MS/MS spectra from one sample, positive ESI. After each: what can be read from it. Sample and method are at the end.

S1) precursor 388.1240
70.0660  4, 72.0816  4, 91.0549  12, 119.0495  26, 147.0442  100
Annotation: Likely formula C16H18O10 ([M+NH4]+, ion C16H22NO10+). Confidence 0.85. CE 27.5.
Annotated peaks: 91.0549: C7H7+ | 119.0495: C8H7O+ | 147.0442: C9H7O2+

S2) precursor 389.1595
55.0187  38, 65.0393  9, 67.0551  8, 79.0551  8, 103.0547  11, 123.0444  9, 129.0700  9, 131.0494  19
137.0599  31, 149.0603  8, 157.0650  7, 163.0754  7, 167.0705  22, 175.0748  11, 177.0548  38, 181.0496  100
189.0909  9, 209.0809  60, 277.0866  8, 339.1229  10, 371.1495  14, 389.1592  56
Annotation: Composition C21H25O7+; not identified further. Likely class: Furanoid lignans. Confidence 1.00. CE 27.5.
Annotated peaks: 55.0187: C3H3O+ | 65.0393: C5H5+ | 67.0551: C5H7+ | 79.0551: C6H7+ | 103.0547: C8H7+ | 123.0444: C7H7O2+ | 129.0700: C10H9+ | 131.0494: C9H7O+ | 137.0599: C8H9O2+ | 149.0603: C9H9O2+ | 157.0650: C11H9O+ | 163.0754: C10H11O2+ | 167.0705: C9H11O3+ | 177.0548: C10H9O3+ | 181.0496: C9H9O4+ | 189.0909: C12H13O2+ | 209.0809: C11H13O4+ | 277.0866: C18H13O3+ | 339.1229: C20H19O5+ (CH6O2 lost) | 371.1495: C21H23O6+ (H2O lost) | 389.1592: precursor

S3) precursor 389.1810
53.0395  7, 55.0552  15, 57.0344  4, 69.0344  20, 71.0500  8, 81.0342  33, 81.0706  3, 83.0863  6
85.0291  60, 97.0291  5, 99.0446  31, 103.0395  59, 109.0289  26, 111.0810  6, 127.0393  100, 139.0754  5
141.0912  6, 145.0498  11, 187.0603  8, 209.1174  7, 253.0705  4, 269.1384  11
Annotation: Composition C18H29O9+; not identified further. Confidence 0.98. CE 27.5.
Annotated peaks: 53.0395: C4H5+ | 55.0552: C4H7+ | 57.0344: C3H5O+ | 69.0344: C4H5O+ | 71.0500: C4H7O+ | 81.0342: C5H5O+ | 83.0863: C6H11+ | 85.0291: C4H5O2+ | 97.0291: C5H5O2+ | 99.0446: C5H7O2+ | 103.0395: C4H7O3+ | 109.0289: C6H5O2+ | 111.0810: C7H11O+ | 127.0393: C6H7O3+ | 139.0754: C8H11O2+ | 141.0912: C8H13O2+ | 145.0498: C6H9O4+ | 187.0603: C8H11O5+ | 209.1174: C12H17O3+ | 269.1384: C14H21O5+

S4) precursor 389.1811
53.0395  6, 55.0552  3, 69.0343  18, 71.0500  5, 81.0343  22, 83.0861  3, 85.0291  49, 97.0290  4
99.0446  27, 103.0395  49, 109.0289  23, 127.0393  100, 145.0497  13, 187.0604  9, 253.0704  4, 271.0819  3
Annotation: Composition C18H29O9+; not identified further. Confidence 0.98. CE 27.5.
Annotated peaks: 53.0395: C4H5+ | 69.0343: C4H5O+ | 71.0500: C4H7O+ | 81.0343: C5H5O+ | 85.0291: C4H5O2+ | 97.0290: C5H5O2+ | 99.0446: C5H7O2+ | 103.0395: C4H7O3+ | 109.0289: C6H5O2+ | 127.0393: C6H7O3+ | 145.0497: C6H9O4+ | 187.0604: C8H11O5+

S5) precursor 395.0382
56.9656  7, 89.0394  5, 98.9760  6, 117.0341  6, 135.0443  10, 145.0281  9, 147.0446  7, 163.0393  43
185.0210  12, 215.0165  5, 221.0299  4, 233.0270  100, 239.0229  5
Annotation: Not annotated. CE 27.5.

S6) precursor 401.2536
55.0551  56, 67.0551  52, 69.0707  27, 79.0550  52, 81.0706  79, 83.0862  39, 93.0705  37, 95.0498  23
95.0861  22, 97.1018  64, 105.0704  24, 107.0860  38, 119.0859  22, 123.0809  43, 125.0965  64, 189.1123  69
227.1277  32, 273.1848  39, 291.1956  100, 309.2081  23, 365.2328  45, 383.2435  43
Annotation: Likely formula C21H36O7 ([M+H]+, ion C21H37O7+). Confidence 0.84. CE 27.5.
Annotated peaks: 55.0551: C4H7+ | 67.0551: C5H7+ | 69.0707: C5H9+ | 79.0550: C6H7+ | 81.0706: C6H9+ | 83.0862: C6H11+ | 93.0705: C7H9+ | 95.0498: C6H7O+ | 95.0861: C7H11+ | 97.1018: C7H13+ | 105.0704: C8H9+ | 107.0860: C8H11+ | 119.0859: C9H11+ | 123.0809: C8H11O+ | 125.0965: C8H13O+ | 189.1123: C9H17O4+ | 227.1277: C12H19O4+ | 273.1848: C18H25O2+ | 291.1956: C18H27O3+ | 365.2328: C21H33O5+ (2 H2O lost) | 383.2435: C21H35O6+ (H2O lost)

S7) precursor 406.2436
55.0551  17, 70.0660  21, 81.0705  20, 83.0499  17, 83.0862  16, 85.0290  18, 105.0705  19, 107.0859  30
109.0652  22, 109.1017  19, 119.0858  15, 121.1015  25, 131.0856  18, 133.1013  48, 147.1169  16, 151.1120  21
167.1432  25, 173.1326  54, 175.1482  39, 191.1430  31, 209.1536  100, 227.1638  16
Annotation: Composition C19H36NO8+; not identified further. Confidence 1.00. CE 27.5.
Annotated peaks: 55.0551: C4H7+ | 81.0705: C6H9+ | 83.0499: C5H7O+ | 83.0862: C6H11+ | 85.0290: C4H5O2+ | 105.0705: C8H9+ | 107.0859: C8H11+ | 109.0652: C7H9O+ | 109.1017: C8H13+ | 119.0858: C9H11+ | 121.1015: C9H13+ | 131.0856: C10H11+ | 133.1013: C10H13+ | 147.1169: C11H15+ | 151.1120: C10H15O+ | 167.1432: C11H19O+ | 173.1326: C13H17+ | 175.1482: C13H19+ | 191.1430: C13H19O+ | 209.1536: C13H21O2+ | 227.1638: C13H23O3+

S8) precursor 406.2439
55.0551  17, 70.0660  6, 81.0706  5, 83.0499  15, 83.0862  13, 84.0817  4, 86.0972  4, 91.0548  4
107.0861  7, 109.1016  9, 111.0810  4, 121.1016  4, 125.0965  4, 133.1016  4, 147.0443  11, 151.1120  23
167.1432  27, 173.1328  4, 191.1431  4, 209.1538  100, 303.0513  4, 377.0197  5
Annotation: Composition C19H36NO8+; not identified further. Confidence 1.00. CE 27.5.
Annotated peaks: 55.0551: C4H7+ | 81.0706: C6H9+ | 83.0499: C5H7O+ | 83.0862: C6H11+ | 91.0548: C7H7+ | 107.0861: C8H11+ | 109.1016: C8H13+ | 121.1016: C9H13+ | 133.1016: C10H13+ | 147.0443: C9H7O2+ | 151.1120: C10H15O+ | 167.1432: C11H19O+ | 191.1431: C13H19O+ | 209.1538: C13H21O2+

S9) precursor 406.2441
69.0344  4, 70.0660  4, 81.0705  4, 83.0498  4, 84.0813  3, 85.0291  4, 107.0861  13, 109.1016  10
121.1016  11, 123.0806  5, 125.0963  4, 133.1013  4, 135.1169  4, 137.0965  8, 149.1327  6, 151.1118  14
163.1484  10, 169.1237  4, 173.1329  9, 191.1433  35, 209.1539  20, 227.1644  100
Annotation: Likely formula C19H32O8 ([M+NH4]+, ion C19H36NO8+). Confidence 0.96. CE 27.5.
Annotated peaks: 107.0861: C8H11+ | 109.1016: C8H13+ | 121.1016: C9H13+ | 123.0806: C8H11O+ | 125.0963: C8H13O+ | 137.0965: C9H13O+ | 149.1327: C11H17+ | 151.1118: C10H15O+ | 163.1484: C12H19+ | 169.1237: C10H17O2+ | 173.1329: C13H17+ | 191.1433: C13H19O+ | 209.1539: C13H21O2+ | 227.1644: C13H23O3+

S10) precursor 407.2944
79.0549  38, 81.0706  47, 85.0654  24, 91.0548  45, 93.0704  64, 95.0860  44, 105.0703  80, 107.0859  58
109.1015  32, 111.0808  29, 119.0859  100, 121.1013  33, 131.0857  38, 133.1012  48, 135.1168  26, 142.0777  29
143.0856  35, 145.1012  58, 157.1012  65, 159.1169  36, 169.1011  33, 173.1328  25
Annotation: Tentative composition C28H39O2+. Confidence 0.77. CE 27.5.
Annotated peaks: 79.0549: C6H7+ | 81.0706: C6H9+ | 85.0654: C5H9O+ | 91.0548: C7H7+ | 93.0704: C7H9+ | 95.0860: C7H11+ | 105.0703: C8H9+ | 107.0859: C8H11+ | 109.1015: C8H13+ | 111.0808: C7H11O+ | 119.0859: C9H11+ | 121.1013: C9H13+ | 131.0857: C10H11+ | 133.1012: C10H13+ | 135.1168: C10H15+ | 142.0777: C11H10+• | 143.0856: C11H11+ | 145.1012: C11H13+ | 157.1012: C12H13+ | 159.1169: C12H15+ | 169.1011: C13H13+ | 173.1328: C13H17+

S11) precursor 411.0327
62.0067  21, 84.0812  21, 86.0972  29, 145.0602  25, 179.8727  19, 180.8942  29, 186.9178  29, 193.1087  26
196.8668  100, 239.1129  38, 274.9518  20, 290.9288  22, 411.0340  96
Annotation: Not annotated. CE 27.5.

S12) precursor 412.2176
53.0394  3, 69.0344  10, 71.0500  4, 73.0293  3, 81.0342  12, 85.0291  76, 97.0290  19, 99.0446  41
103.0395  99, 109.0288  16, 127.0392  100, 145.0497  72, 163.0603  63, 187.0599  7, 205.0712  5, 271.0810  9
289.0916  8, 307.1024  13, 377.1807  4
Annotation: Likely formula C17H30O10 ([M+NH4]+, ion C17H34NO10+). Confidence 0.99. CE 27.5.
Annotated peaks: 69.0344: C4H5O+ | 71.0500: C4H7O+ | 81.0342: C5H5O+ | 85.0291: C4H5O2+ | 97.0290: C5H5O2+ | 99.0446: C5H7O2+ | 103.0395: C4H7O3+ | 109.0288: C6H5O2+ | 127.0392: C6H7O3+ | 145.0497: C6H9O4+ | 163.0603: C6H11O5+ | 187.0599: C8H11O5+ | 205.0712: C8H13O6+
Candidates for C17H30O10 [M+NH4]+, with the chance of each: CCCC(C)OC1OC(COC(=O)CC(C)(O)CC(=O)O)C(O)C(O)C1O 24% | CC(C)CCOC1OC(COC(=O)CC(C)(O)CC(=O)O)C(O)C(O)C1O (in silico) 3% | other 73%

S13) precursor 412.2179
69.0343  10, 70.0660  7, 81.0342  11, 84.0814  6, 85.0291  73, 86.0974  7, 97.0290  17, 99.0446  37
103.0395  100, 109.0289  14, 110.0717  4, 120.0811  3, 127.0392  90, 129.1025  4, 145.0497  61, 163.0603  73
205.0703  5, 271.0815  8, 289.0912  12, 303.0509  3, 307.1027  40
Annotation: Likely formula C17H30O10 ([M+NH4]+, ion C17H34NO10+). Likely class: Saccharolipids. Confidence 0.99. CE 27.5.
Annotated peaks: 69.0343: C4H5O+ | 81.0342: C5H5O+ | 85.0291: C4H5O2+ | 97.0290: C5H5O2+ | 99.0446: C5H7O2+ | 103.0395: C4H7O3+ | 109.0289: C6H5O2+ | 127.0392: C6H7O3+ | 145.0497: C6H9O4+ | 163.0603: C6H11O5+ | 205.0703: C8H13O6+
Candidates for C17H30O10 [M+NH4]+, with the chance of each: CCCC(C)OC1OC(COC(=O)CC(C)(O)CC(=O)O)C(O)C(O)C1O 24% | CC(C)CCOC1OC(COC(=O)CC(C)(O)CC(=O)O)C(O)C(O)C1O (in silico) 3% | other 73%

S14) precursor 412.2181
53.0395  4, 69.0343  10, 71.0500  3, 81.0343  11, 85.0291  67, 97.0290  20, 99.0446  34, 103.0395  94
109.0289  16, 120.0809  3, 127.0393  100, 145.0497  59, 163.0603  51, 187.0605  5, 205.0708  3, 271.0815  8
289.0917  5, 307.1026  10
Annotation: Likely formula C17H30O10 ([M+NH4]+, ion C17H34NO10+). Confidence 0.99. CE 27.5.
Annotated peaks: 69.0343: C4H5O+ | 81.0343: C5H5O+ | 85.0291: C4H5O2+ | 97.0290: C5H5O2+ | 99.0446: C5H7O2+ | 103.0395: C4H7O3+ | 109.0289: C6H5O2+ | 127.0393: C6H7O3+ | 145.0497: C6H9O4+ | 163.0603: C6H11O5+ | 187.0605: C8H11O5+
Candidates for C17H30O10 [M+NH4]+, with the chance of each: CCCC(C)OC1OC(COC(=O)CC(C)(O)CC(=O)O)C(O)C(O)C1O 24% | CC(C)CCOC1OC(COC(=O)CC(C)(O)CC(=O)O)C(O)C(O)C1O (in silico) 3% | other 73%

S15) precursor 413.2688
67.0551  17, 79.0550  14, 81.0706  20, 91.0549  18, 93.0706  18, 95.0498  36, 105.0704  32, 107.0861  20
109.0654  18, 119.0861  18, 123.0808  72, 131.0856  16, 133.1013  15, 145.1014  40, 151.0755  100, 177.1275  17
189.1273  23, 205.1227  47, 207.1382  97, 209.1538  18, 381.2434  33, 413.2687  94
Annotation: Composition C26H37O4+; not identified further. Confidence 0.98. CE 27.5.
Annotated peaks: 67.0551: C5H7+ | 79.0550: C6H7+ | 81.0706: C6H9+ | 91.0549: C7H7+ | 93.0706: C7H9+ | 95.0498: C6H7O+ | 105.0704: C8H9+ | 107.0861: C8H11+ | 109.0654: C7H9O+ | 119.0861: C9H11+ | 123.0808: C8H11O+ | 131.0856: C10H11+ | 133.1013: C10H13+ | 145.1014: C11H13+ | 151.0755: C9H11O2+ | 177.1275: C12H17O+ | 189.1273: C13H17O+ | 205.1227: C13H17O2+ | 207.1382: C13H19O2+ | 209.1538: C13H21O2+ | 381.2434: C25H33O3+ (CH4O lost) | 413.2687: precursor

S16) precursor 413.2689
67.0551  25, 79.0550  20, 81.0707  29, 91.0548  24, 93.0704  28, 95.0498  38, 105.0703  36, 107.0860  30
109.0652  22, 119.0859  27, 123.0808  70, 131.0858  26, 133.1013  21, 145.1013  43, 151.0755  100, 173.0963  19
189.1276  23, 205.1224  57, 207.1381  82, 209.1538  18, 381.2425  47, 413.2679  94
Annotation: Composition C26H37O4+; not identified further. Confidence 0.98. CE 27.5.
Annotated peaks: 67.0551: C5H7+ | 79.0550: C6H7+ | 81.0707: C6H9+ | 91.0548: C7H7+ | 93.0704: C7H9+ | 95.0498: C6H7O+ | 105.0703: C8H9+ | 107.0860: C8H11+ | 109.0652: C7H9O+ | 119.0859: C9H11+ | 123.0808: C8H11O+ | 131.0858: C10H11+ | 133.1013: C10H13+ | 145.1013: C11H13+ | 151.0755: C9H11O2+ | 173.0963: C12H13O+ | 189.1276: C13H17O+ | 205.1224: C13H17O2+ | 207.1381: C13H19O2+ | 209.1538: C13H21O2+ | 381.2425: C25H33O3+ (CH4O lost) | 413.2679: precursor

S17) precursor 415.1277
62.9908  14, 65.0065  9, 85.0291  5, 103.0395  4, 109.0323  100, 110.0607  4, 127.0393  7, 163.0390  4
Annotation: Unknown. CE 27.5.

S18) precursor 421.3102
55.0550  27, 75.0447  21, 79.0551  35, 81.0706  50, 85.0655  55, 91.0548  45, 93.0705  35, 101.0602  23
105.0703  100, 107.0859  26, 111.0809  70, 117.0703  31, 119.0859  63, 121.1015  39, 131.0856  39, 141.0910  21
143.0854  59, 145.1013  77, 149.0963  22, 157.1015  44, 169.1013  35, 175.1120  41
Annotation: Tentative composition C29H41O2+. Confidence 0.78. CE 27.5.
Annotated peaks: 55.0550: C4H7+ | 75.0447: C3H7O2+ | 79.0551: C6H7+ | 81.0706: C6H9+ | 85.0655: C5H9O+ | 91.0548: C7H7+ | 93.0705: C7H9+ | 101.0602: C5H9O2+ | 105.0703: C8H9+ | 107.0859: C8H11+ | 111.0809: C7H11O+ | 117.0703: C9H9+ | 119.0859: C9H11+ | 121.1015: C9H13+ | 131.0856: C10H11+ | 141.0910: C8H13O2+ | 143.0854: C11H11+ | 145.1013: C11H13+ | 149.0963: C10H13O+ | 157.1015: C12H13+ | 169.1013: C13H13+ | 175.1120: C12H15O+

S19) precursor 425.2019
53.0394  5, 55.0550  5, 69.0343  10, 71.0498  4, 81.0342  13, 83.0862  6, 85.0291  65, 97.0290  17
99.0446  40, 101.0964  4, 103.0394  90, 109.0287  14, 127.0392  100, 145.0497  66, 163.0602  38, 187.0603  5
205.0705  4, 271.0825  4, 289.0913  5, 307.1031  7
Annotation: Likely formula C18H32O11 ([M+H]+, ion C18H33O11+). Confidence 0.93. CE 27.5.
Annotated peaks: 53.0394: C4H5+ | 55.0550: C4H7+ | 69.0343: C4H5O+ | 71.0498: C4H7O+ | 81.0342: C5H5O+ | 83.0862: C6H11+ | 85.0291: C4H5O2+ | 97.0290: C5H5O2+ | 99.0446: C5H7O2+ | 101.0964: C6H13O+ | 103.0394: C4H7O3+ | 109.0287: C6H5O2+ | 127.0392: C6H7O3+ | 145.0497: C6H9O4+ | 163.0602: C6H11O5+ | 187.0603: C8H11O5+ | 307.1031: C12H19O9+

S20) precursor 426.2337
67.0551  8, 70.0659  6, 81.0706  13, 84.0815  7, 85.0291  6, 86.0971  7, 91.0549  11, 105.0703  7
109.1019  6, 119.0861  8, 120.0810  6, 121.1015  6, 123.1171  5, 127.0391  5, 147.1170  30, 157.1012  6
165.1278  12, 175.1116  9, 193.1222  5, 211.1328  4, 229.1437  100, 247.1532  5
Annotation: Likely formula C18H32O10 ([M+NH4]+, ion C18H36NO10+). Confidence 0.94. CE 27.5.
Annotated peaks: 67.0551: C5H7+ | 81.0706: C6H9+ | 85.0291: C4H5O2+ | 91.0549: C7H7+ | 105.0703: C8H9+ | 109.1019: C8H13+ | 119.0861: C9H11+ | 121.1015: C9H13+ | 123.1171: C9H15+ | 127.0391: C6H7O3+ | 147.1170: C11H15+ | 157.1012: C12H13+ | 165.1278: C11H17O+ | 175.1116: C12H15O+ | 193.1222: C12H17O2+ | 211.1328: C12H19O3+ | 229.1437: C12H21O4+

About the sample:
Organism listed for the study: Begonia cucullata
Instrument: Q Exactive
Dataset: Reference metabolome of Begonia cucullata, several tissues, redundant spectra removed
